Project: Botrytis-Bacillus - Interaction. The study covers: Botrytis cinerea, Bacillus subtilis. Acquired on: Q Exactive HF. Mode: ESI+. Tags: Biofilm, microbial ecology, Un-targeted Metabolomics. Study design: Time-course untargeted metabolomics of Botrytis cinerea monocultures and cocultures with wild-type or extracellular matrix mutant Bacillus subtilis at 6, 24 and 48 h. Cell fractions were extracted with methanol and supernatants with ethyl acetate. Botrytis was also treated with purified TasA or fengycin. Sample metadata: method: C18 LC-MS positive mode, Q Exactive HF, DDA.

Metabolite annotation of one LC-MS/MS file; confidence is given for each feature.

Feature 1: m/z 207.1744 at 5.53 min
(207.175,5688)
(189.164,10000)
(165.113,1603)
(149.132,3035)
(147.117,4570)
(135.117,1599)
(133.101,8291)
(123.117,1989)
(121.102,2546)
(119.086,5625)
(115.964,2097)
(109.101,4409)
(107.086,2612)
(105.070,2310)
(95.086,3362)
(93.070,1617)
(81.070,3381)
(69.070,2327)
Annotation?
The ion is C14H23O+. Estimated probability 1.00.
Peak assignments: 207.175 C14H23O+ precursor; 189.164 C14H21+ (loss of H2O); 149.132 C11H17+ (loss of C3H6O); 147.117 C11H15+ (loss of C3H8O); 135.117 C10H15+ (loss of C4H8O); 133.101 C10H13+ (loss of C4H10O); 123.117 C9H15+ (loss of C5H8O); 121.102 C9H13+ (loss of C5H10O); 119.086 C9H11+ (loss of C5H12O); 109.101 C8H13+ (loss of C6H10O); 107.086 C8H11+; 105.070 C8H9+; 95.086 C7H11+; 93.070 C7H9+; 81.070 C6H9+; 69.070 C5H9+

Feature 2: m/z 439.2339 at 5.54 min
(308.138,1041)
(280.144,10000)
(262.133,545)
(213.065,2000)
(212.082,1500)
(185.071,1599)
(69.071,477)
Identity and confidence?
C24H31N4O4+; most likely C24H30N4O4 as [M+H]+. No structure assigned. Likely class: Carboxylic acids and derivatives. Estimated probability 0.96.
Peak assignments: 280.144 C17H18N3O+; 262.133 C17H16N3+; 212.082 C12H10N3O+; 185.071 C11H9N2O+; 69.071 C5H9+

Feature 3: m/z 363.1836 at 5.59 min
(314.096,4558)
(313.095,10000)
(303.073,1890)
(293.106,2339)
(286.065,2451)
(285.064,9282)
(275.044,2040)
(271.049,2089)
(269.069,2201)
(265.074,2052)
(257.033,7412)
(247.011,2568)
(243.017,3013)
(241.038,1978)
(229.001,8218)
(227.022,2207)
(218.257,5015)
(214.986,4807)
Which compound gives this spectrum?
Unknown.

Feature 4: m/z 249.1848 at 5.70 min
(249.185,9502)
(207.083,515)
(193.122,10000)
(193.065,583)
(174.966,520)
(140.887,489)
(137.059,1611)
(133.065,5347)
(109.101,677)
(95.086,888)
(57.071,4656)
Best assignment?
C16H25O2+; most likely C16H24O2 as [M+H]+. No structure assigned. Estimated probability 0.97.
Ranked candidates for C16H24O2 [M+H]+: 3',5'-Bis(tert-butyl)-4'-hydroxyacetophenone, CC(=O)c1cc(C(C)(C)C)c(O)c(C(C)(C)C)c1 0.42; 1-(3,5-dibutyl-4-hydroxyphenyl)ethanone, CCCCc1cc(C(C)=O)cc(CCCC)c1O 0.03; none of these 0.55
Peak assignments: 249.185 C16H25O2+ precursor; 193.122 C12H17O2+ (loss of C4H8); 137.059 C8H9O2+; 133.065 C9H9O+; 109.101 C8H13+; 95.086 C7H11+; 57.071 C4H9+

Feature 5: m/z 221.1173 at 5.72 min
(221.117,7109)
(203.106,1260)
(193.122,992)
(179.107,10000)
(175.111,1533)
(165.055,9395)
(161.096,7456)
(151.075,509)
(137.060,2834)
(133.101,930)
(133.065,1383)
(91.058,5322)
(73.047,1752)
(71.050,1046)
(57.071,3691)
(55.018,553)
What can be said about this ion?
The ion is C13H17O3+. Estimated probability 1.00.
Peak assignments: 221.117 C13H17O3+ precursor; 203.106 C13H15O2+ (loss of H2O); 193.122 C12H17O2+ (loss of CO); 179.107 C11H15O2+ (loss of C2H2O); 175.111 C12H15O+ (loss of CH2O2); 165.055 C9H9O3+ (loss of C4H8); 161.096 C11H13O+ (loss of C2H4O2); 151.075 C9H11O2+ (loss of C4H6O); 137.060 C8H9O2+ (loss of C5H8O); 133.101 C10H13+ (loss of C3H4O3); 133.065 C9H9O+ (loss of C4H8O2); 71.050 C4H7O+; 57.071 C4H9+; 55.018 C3H3O+
